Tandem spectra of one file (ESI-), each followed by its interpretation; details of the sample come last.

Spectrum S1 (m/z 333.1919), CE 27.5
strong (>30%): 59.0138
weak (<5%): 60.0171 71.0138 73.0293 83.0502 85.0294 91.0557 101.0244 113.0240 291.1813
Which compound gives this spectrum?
Composition C16H29O7-; not identified further. Class: Fatty Acyls.
Peaks:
  59.0138 C2H3O2-
  71.0138 C3H3O2-
  101.0244 C4H5O3-

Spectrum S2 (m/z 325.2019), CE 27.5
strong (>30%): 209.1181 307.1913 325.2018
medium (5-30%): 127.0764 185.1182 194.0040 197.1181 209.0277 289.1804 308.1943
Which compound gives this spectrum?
Ion C18H29O5-, likely [M-H]- of C18H30O5; structure open.
Peaks:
  127.0764 C7H11O2-
  185.1182 C10H17O3-
  197.1181 C11H17O3-
  209.1181 C12H17O3-
  325.2018 C18H29O5- precursor

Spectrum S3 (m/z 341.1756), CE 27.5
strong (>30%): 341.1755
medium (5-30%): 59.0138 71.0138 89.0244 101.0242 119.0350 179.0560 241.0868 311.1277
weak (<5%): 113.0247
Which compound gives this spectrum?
Ion C21H25O4-, likely [M-H]- of C21H26O4; structure open.
Peaks:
  59.0138 C2H3O2-
  71.0138 C3H3O2-
  89.0244 C3H5O3-
  101.0242 C4H5O3-
  113.0247 C5H5O3-
  119.0350 C4H7O4-
  241.0868 C15H13O3-
  341.1755 C21H25O4- precursor

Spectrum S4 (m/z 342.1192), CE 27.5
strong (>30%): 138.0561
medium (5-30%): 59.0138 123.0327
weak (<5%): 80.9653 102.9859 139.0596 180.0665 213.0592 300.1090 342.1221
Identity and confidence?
Ion C15H20NO8-, likely [M-H]- of C15H21NO8; structure open.
Peaks:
  59.0138 C2H3O2-
  123.0327 C6H5NO2-•
  138.0561 C7H8NO2-
  342.1221 C15H20NO8- precursor

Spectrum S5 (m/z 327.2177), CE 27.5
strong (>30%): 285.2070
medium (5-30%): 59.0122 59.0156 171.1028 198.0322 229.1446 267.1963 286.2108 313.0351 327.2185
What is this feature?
Composition C18H31O5-; not identified further.
Peaks:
  171.1028 C9H15O3-
  229.1446 C12H21O4- loss of C6H10O
  285.2070 C16H29O4- loss of C2H2O
  327.2185 C18H31O5- precursor

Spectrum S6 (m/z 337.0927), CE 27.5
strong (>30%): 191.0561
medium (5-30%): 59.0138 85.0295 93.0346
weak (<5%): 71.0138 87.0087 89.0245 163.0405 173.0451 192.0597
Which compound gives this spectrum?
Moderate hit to 1,3,4-trihydroxy-5-[(E)-3-(4-hydroxyphenyl)prop-2-enoyl]oxycyclohexane-1-carboxylic acid, O=C(C=Cc1ccc(O)cc1)OC1CC(O)(C(=O)O)CC(O)C1O; C16H18O8 as [M-H]-. The formula is firmer than the structure. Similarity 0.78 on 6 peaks.
Peaks:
  93.0346 C6H5O-
  163.0405 C9H7O3-
  191.0561 C7H11O6-

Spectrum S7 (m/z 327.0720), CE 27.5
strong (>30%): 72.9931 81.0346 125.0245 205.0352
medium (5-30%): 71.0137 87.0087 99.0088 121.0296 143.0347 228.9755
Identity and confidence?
Ion C14H15O9-, likely [M-H]- of C14H16O9; structure open.
Peaks:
  71.0137 C3H3O2-
  72.9931 C2HO3-
  81.0346 C5H5O-
  87.0087 C3H3O3-
  99.0088 C4H3O3-
  121.0296 C7H5O2-
  125.0245 C6H5O3-
  143.0347 C6H7O4-
  205.0352 C7H9O7-

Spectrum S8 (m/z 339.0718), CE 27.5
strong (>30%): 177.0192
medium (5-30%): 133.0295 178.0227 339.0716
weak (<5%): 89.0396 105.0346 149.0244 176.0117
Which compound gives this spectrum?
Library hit: Esculin; C15H16O9; [M-H]-; O=c1ccc2cc(OC3OC(CO)C(O)C(O)C3O)c(O)cc2o1. Could also be Cichoriin (O=c1ccc2cc(O)c(OC3OC(CO)C(O)C(O)C3O)cc2o1). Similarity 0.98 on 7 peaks.
Peaks:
  89.0396 C7H5-
  105.0346 C7H5O-
  133.0295 C8H5O2-
  149.0244 C8H5O3-
  177.0192 C9H5O4-
  339.0716 C15H15O9- precursor

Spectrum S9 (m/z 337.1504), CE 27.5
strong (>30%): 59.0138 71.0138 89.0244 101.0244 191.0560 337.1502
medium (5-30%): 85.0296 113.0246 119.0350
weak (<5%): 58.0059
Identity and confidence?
Ion C14H25O9-, likely [M-H]- of C14H26O9; structure open.
Peaks:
  59.0138 C2H3O2-
  71.0138 C3H3O2-
  85.0296 C4H5O2-
  89.0244 C3H5O3-
  101.0244 C4H5O3-
  113.0246 C5H5O3-
  119.0350 C4H7O4-
  191.0560 C7H11O6-
  337.1502 C14H25O9- precursor

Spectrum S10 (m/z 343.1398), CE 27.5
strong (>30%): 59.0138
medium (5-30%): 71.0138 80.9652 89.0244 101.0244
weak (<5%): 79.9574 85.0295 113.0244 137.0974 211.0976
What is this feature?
Ion C16H23O8-, likely [M-H]- of C16H24O8; structure open.
Peaks:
  59.0138 C2H3O2-
  71.0138 C3H3O2-
  89.0244 C3H5O3-
  101.0244 C4H5O3-
  113.0244 C5H5O3-
  137.0974 C9H13O-
  211.0976 C11H15O4-

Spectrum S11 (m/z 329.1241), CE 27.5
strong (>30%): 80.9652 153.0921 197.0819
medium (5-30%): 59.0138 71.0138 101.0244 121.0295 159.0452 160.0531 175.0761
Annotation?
Ion C15H21O8-, likely [M-H]- of C15H22O8; structure open.
Peaks:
  59.0138 C2H3O2-
  71.0138 C3H3O2-
  101.0244 C4H5O3-
  121.0295 C7H5O2-
  153.0921 C9H13O2-
  159.0452 C10H7O2-
  160.0531 C10H8O2-•
  175.0761 C11H11O2-
  197.0819 C10H13O4-
Structure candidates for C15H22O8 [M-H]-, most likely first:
  CC1CCC2C(C(=O)O)=COC(OC3OCC(O)C(O)C3O)C12 (in silico), p=0.19
  CC(=CC=CCC(C)C(=O)O)C(=O)OC1OCC(O)C(O)C1O (in silico), p=0.03
  something else, p=0.78

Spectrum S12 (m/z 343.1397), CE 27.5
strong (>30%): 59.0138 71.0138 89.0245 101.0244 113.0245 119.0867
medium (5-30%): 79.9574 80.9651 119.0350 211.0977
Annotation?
Ion C16H23O8-, likely [M-H]- of C16H24O8; structure open.
Peaks:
  59.0138 C2H3O2-
  71.0138 C3H3O2-
  89.0245 C3H5O3-
  101.0244 C4H5O3-
  113.0245 C5H5O3-
  119.0350 C4H7O4-
  119.0867 C9H11-
  211.0977 C11H15O4-
Structure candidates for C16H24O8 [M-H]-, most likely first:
  sibiskoside, CC(C)=CC1CC(=CCOC2OC(CO)C(O)C(O)C2O)C(=O)O1, p=0.19
  Cc1ccc(C(OC2OC(CO)C(O)C(O)C2O)C(O)CO)cc1, p=0.04
  Patriridoside D, CC1CC2OC=C(C=O)C2C1COC1OC(CO)C(O)C(O)C1O, p=0.03
  something else, p=0.74

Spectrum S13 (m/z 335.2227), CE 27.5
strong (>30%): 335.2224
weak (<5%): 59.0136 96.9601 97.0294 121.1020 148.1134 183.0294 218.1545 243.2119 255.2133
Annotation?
Composition C20H31O4-; not identified further.
Peaks:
  59.0136 C2H3O2-
  97.0294 C5H5O2-
  121.1020 C9H13-
  243.2119 C18H27- loss of C2H4O4
  255.2133 C19H27- loss of CH4O4
  335.2224 C20H31O4- precursor

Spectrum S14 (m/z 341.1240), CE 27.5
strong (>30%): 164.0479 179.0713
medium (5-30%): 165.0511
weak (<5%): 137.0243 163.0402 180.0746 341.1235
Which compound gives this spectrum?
Ion C16H21O8-, likely [M-H]- of C16H22O8; structure open.
Peaks:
  164.0479 C9H8O3-•
  179.0713 C10H11O3-
  341.1235 C16H21O8- precursor
Structure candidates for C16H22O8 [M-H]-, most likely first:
  Sphalleroside A, C=CCc1cc(O)c(OC)c(OC2OC(CO)C(O)C(O)C2O)c1, p=0.11
  C=CCc1cc(O)c(OC2OC(CO)C(O)C(O)C2O)c(OC)c1 (in silico), p=0.06
  coniferin, COc1cc(C=CCO)ccc1OC1OC(CO)C(O)C(O)C1O, p=0.06
  C=CCc1cc(OC)c(O)c(OC2OC(CO)C(O)C(O)C2O)c1 (in silico), p=0.05
  something else, p=0.72

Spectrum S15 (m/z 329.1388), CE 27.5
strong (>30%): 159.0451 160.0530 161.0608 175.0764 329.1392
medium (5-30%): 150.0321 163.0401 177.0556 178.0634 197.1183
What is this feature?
Composition C19H21O5-; not identified further.
Peaks:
  150.0321 C8H6O3-•
  159.0451 C10H7O2-
  160.0530 C10H8O2-•
  161.0608 C10H9O2-
  163.0401 C9H7O3-
  175.0764 C11H11O2-
  177.0556 C10H9O3-
  178.0634 C10H10O3-•
  197.1183 C11H17O3-
  329.1392 C19H21O5- precursor

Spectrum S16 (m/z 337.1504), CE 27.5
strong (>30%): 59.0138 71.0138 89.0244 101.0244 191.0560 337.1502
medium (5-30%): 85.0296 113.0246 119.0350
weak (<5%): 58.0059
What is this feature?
Ion C14H25O9-, likely [M-H]- of C14H26O9; structure open.
Peaks:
  59.0138 C2H3O2-
  71.0138 C3H3O2-
  85.0296 C4H5O2-
  89.0244 C3H5O3-
  101.0244 C4H5O3-
  113.0246 C5H5O3-
  119.0350 C4H7O4-
  191.0560 C7H11O6-
  337.1502 C14H25O9- precursor

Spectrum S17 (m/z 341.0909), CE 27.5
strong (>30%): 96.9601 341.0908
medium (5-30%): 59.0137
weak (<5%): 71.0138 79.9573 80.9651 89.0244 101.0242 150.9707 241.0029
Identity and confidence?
Ion C12H21O9S-, likely [M-H]- of C12H22O9S; structure open.
Peaks:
  59.0137 C2H3O2-
  71.0138 C3H3O2-
  96.9601 HO4S-
  241.0029 C6H9O8S-
  341.0908 C12H21O9S- precursor

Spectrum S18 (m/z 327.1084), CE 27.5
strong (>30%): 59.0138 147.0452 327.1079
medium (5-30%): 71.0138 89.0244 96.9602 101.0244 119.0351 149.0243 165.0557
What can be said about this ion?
Ion C15H19O8-, likely [M-H]- of C15H20O8; structure open.
Peaks:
  59.0138 C2H3O2-
  71.0138 C3H3O2-
  89.0244 C3H5O3-
  101.0244 C4H5O3-
  119.0351 C4H7O4-
  147.0452 C9H7O2-
  149.0243 C8H5O3-
  165.0557 C9H9O3-
  327.1079 C15H19O8- precursor
Structure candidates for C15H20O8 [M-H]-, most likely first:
  O=C(O)C(Cc1ccccc1)OC1OC(CO)C(O)C(O)C1O (in silico), p=0.22
  something else, p=0.78

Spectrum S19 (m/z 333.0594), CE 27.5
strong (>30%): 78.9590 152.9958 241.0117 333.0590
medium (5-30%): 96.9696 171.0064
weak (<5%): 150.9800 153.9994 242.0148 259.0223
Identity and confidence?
Ion C9H18O11P-, likely [M-H]- of C9H19O11P; structure open. Class: Glycerophospholipids.
Peaks:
  78.9590 O3P-
  96.9696 H2O4P-
  152.9958 C3H6O5P-
  171.0064 C3H8O6P-
  241.0117 C6H10O8P- loss of C3H8O3
  333.0590 C9H18O11P- precursor
Structure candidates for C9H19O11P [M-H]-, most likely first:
  Glycerylphosphoinositol, O=P(O)(OCC(O)CO)OC1C(O)C(O)C(O)C(O)C1O, p=0.49
  O=P(O)(OCC(O)CO)OC1OC(CO)C(O)C(O)C1O, p=0.07
  O=P(O)(OC(CO)CO)OC1C(O)C(O)C(O)C(O)C1O (in silico), p=0.03
  something else, p=0.41

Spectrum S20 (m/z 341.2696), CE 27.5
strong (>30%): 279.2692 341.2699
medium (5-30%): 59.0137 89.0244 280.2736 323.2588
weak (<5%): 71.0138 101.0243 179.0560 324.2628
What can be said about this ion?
Ion C20H37O4-, likely [M-H]- of C20H38O4; structure open.
Peaks:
  59.0137 C2H3O2-
  71.0138 C3H3O2-
  89.0244 C3H5O3-
  279.2692 C19H35O- loss of CH2O3
  341.2699 C20H37O4- precursor
Structure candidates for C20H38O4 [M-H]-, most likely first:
  Eicosanedioic acid, O=C(O)CCCCCCCCCCCCCCCCCCC(=O)O, p=0.29
  2,6,10,14-tetramethylhexadecanedioic acid, CC(CCCC(C)CCCC(C)C(=O)O)CCCC(C)CC(=O)O, p=0.08
  something else, p=0.63

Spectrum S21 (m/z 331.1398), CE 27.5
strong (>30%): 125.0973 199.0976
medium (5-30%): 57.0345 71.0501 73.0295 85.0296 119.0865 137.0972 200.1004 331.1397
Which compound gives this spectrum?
Composition C15H23O8-; not identified further.
Peaks:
  57.0345 C3H5O-
  71.0501 C4H7O-
  73.0295 C3H5O2-
  85.0296 C4H5O2-
  119.0865 C9H11-
  125.0973 C8H13O-
  137.0972 C9H13O-
  199.0976 C10H15O4-
  331.1397 C15H23O8- precursor

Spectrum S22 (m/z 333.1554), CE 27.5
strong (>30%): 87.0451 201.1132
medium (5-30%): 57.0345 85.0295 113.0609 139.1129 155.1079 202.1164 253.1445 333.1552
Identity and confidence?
Ion C15H25O8-, likely [M-H]- of C15H26O8; structure open.
Peaks:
  57.0345 C3H5O-
  85.0295 C4H5O2-
  87.0451 C4H7O2-
  113.0609 C6H9O2-
  139.1129 C9H15O-
  155.1079 C9H15O2-
  201.1132 C10H17O4-
  253.1445 C14H21O4- loss of CH4O4
  333.1552 C15H25O8- precursor

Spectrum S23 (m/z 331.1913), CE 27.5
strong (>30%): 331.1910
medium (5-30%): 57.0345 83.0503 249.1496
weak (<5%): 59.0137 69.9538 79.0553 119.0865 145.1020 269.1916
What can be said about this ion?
Composition C20H27O4-; not identified further.
Peaks:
  57.0345 C3H5O-
  59.0137 C2H3O2-
  79.0553 C6H7-
  83.0503 C5H7O-
  119.0865 C9H11-
  145.1020 C11H13-
  249.1496 C15H21O3- loss of C5H6O
  269.1916 C19H25O- loss of CH2O3
  331.1910 C20H27O4- precursor

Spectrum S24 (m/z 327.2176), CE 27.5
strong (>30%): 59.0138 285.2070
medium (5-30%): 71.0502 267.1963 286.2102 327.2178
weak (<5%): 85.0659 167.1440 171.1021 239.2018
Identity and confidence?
Composition C18H31O5-; not identified further.
Peaks:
  59.0138 C2H3O2-
  71.0502 C4H7O-
  285.2070 C16H29O4- loss of C2H2O
  327.2178 C18H31O5- precursor

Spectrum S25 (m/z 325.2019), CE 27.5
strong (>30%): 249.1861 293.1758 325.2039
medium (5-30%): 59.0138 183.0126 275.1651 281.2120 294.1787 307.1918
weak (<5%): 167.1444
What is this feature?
Ion C18H29O5-, likely [M-H]- of C18H30O5; structure open.
Peaks:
  59.0138 C2H3O2-
  167.1444 C11H19O-
  249.1861 C16H25O2- loss of C2H4O3
  275.1651 C17H23O3- loss of CH6O2
  293.1758 C17H25O4- loss of CH4O
  307.1918 C18H27O4- loss of H2O
  325.2039 C18H29O5- precursor
Structure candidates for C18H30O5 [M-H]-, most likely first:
  11-(2-methoxy-3,4-dimethyl-5-oxofuran-2-yl)undecanoic acid, COC1(CCCCCCCCCCC(=O)O)OC(=O)C(C)=C1C, p=0.19
  COC(=O)CCCCCCCCCCC1(O)OC(=O)C(C)=C1C, p=0.05
  CCC=C(C)C=CCCCC1(OC)CC(C)C(CC(=O)O)OO1, p=0.03
  something else, p=0.73

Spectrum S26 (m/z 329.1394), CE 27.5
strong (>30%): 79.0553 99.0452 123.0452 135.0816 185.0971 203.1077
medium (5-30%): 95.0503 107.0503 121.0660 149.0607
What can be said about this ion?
Composition C19H21O5-; not identified further.
Peaks:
  79.0553 C6H7-
  95.0503 C6H7O-
  99.0452 C5H7O2-
  107.0503 C7H7O-
  121.0660 C8H9O-
  123.0452 C7H7O2-
  135.0816 C9H11O-
  149.0607 C9H9O2-
  185.0971 C13H13O-
  203.1077 C13H15O2-

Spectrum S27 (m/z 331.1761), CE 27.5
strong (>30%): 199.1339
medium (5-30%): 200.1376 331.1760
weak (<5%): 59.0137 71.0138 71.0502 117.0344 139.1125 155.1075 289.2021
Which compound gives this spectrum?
Ion C16H27O7-, likely [M-H]- of C16H28O7; structure open.
Peaks:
  199.1339 C11H19O3-
  331.1760 C16H27O7- precursor

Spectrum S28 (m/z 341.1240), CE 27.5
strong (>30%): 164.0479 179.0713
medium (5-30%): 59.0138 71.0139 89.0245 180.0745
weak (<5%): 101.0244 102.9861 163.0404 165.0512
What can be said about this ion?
Ion C16H21O8-, likely [M-H]- of C16H22O8; structure open.
Peaks:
  59.0138 C2H3O2-
  71.0139 C3H3O2-
  89.0245 C3H5O3-
  164.0479 C9H8O3-•
  179.0713 C10H11O3-
Structure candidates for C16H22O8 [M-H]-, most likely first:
  Sphalleroside A, C=CCc1cc(O)c(OC)c(OC2OC(CO)C(O)C(O)C2O)c1, p=0.11
  C=CCc1cc(O)c(OC2OC(CO)C(O)C(O)C2O)c(OC)c1 (in silico), p=0.06
  coniferin, COc1cc(C=CCO)ccc1OC1OC(CO)C(O)C(O)C1O, p=0.06
  C=CCc1cc(OC)c(O)c(OC2OC(CO)C(O)C(O)C2O)c1 (in silico), p=0.05
  something else, p=0.72

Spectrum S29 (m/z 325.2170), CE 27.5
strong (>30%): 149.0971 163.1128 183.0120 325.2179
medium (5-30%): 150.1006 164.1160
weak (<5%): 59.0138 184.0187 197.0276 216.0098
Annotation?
Ion C22H29O2-, likely [M-H]- of C22H30O2; structure open.
Peaks:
  149.0971 C10H13O-
  163.1128 C11H15O-
  325.2179 C22H29O2- precursor
Structure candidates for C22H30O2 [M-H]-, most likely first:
  Cc1cc(Cc2cc(C)cc(C(C)(C)C)c2O)c(O)c(C(C)C)c1, p=0.19
  Cc1cc(Cc2cccc(C(C)(C)C)c2O)c(O)c(C(C)(C)C)c1, p=0.05
  Cc1cc(Cc2cc(C(C)(C)C)ccc2O)c(O)c(C(C)(C)C)c1, p=0.04
  Cc1cc(O)c(C(C)C)cc1Cc1cc(C(C)(C)C)c(O)cc1C, p=0.03
  Cc1cc(C(C)(C)C)cc(Cc2cc(C(C)(C)C)ccc2O)c1O (in silico), p=0.03
  something else, p=0.66

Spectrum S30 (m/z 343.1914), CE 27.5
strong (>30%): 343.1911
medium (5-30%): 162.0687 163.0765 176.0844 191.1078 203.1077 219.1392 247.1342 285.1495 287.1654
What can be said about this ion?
Composition C21H27O4-; not identified further.
Peaks:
  162.0687 C10H10O2-•
  163.0765 C10H11O2-
  176.0844 C11H12O2-•
  191.1078 C12H15O2-
  203.1077 C13H15O2-
  219.1392 C14H19O2-
  247.1342 C15H19O3- loss of C6H8O
  287.1654 C18H23O3- loss of C3H4O
  343.1911 C21H27O4- precursor

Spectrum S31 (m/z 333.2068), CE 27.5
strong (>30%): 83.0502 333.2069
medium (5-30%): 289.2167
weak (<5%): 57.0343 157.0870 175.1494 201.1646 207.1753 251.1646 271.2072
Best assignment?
Composition C20H29O4-; not identified further. Class: Prenol lipids.
Peaks:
  83.0502 C5H7O-
  271.2072 C19H27O- loss of CH2O3
  333.2069 C20H29O4- precursor

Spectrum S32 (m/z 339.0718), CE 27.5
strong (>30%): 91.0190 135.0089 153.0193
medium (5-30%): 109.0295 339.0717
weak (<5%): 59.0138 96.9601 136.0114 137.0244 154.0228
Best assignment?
Ion C15H15O9-, likely [M-H]- of C15H16O9; structure open.
Peaks:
  109.0295 C6H5O2-
  153.0193 C7H5O4-
  339.0717 C15H15O9- precursor

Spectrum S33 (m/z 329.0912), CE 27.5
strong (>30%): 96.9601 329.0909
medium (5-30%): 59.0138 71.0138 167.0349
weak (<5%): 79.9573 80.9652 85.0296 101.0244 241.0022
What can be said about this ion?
Ion C11H21O9S-, likely [M-H]- of C11H22O9S; structure open.
Peaks:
  59.0138 C2H3O2-
  71.0138 C3H3O2-
  85.0296 C4H5O2-
  96.9601 HO4S-
  101.0244 C4H5O3-
  167.0349 C8H7O4-
  241.0022 C6H9O8S- loss of C5H12O
  329.0909 C11H21O9S- precursor

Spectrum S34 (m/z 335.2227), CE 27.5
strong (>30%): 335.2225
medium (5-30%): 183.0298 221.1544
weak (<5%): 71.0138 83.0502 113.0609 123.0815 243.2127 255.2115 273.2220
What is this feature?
Composition C20H31O4-; not identified further.
Peaks:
  71.0138 C3H3O2-
  83.0502 C5H7O-
  113.0609 C6H9O2-
  123.0815 C8H11O-
  221.1544 C14H21O2-
  243.2127 C18H27- loss of C2H4O4
  335.2225 C20H31O4- precursor

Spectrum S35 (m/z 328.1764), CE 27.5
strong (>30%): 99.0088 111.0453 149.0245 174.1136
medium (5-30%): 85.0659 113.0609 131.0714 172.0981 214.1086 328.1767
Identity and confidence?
Composition C16H26NO6-; not identified further.
Peaks:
  85.0659 C5H9O-
  99.0088 C4H3O3-
  111.0453 C6H7O2-
  113.0609 C6H9O2-
  131.0714 C6H11O3-
  149.0245 C8H5O3-
  172.0981 C8H14NO3-
  174.1136 C8H16NO3-
  214.1086 C10H16NO4-
  328.1767 C16H26NO6- precursor

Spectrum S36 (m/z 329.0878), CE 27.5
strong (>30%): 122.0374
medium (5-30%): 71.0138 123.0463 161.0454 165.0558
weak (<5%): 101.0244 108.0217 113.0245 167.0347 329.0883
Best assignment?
Ion C14H17O9-, likely [M-H]- of C14H18O9; structure open.
Peaks:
  71.0138 C3H3O2-
  101.0244 C4H5O3-
  122.0374 C7H6O2-•
  123.0463 C7H7O2-
  161.0454 C6H9O5-
  165.0558 C9H9O3-
  167.0347 C8H7O4-
  329.0883 C14H17O9- precursor

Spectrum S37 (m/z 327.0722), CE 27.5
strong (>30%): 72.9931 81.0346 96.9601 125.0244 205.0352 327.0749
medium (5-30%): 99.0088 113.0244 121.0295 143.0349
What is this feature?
Ion C14H15O9-, likely [M-H]- of C14H16O9; structure open.
Peaks:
  72.9931 C2HO3-
  81.0346 C5H5O-
  99.0088 C4H3O3-
  113.0244 C5H5O3-
  121.0295 C7H5O2-
  125.0244 C6H5O3-
  143.0349 C6H7O4-
  205.0352 C7H9O7-
  327.0749 C14H15O9- precursor

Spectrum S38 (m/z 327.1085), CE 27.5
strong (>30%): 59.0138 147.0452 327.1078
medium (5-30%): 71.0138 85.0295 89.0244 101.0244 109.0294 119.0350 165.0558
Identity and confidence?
Ion C15H19O8-, likely [M-H]- of C15H20O8; structure open.
Peaks:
  59.0138 C2H3O2-
  71.0138 C3H3O2-
  85.0295 C4H5O2-
  89.0244 C3H5O3-
  101.0244 C4H5O3-
  109.0294 C6H5O2-
  119.0350 C4H7O4-
  147.0452 C9H7O2-
  165.0558 C9H9O3-
  327.1078 C15H19O8- precursor
Structure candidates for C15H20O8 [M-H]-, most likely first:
  O=C(O)C(Cc1ccccc1)OC1OC(CO)C(O)C(O)C1O (in silico), p=0.22
  something else, p=0.78

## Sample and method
Organism listed for the study: Helianthus annuus
MS platform: Q Exactive
Study: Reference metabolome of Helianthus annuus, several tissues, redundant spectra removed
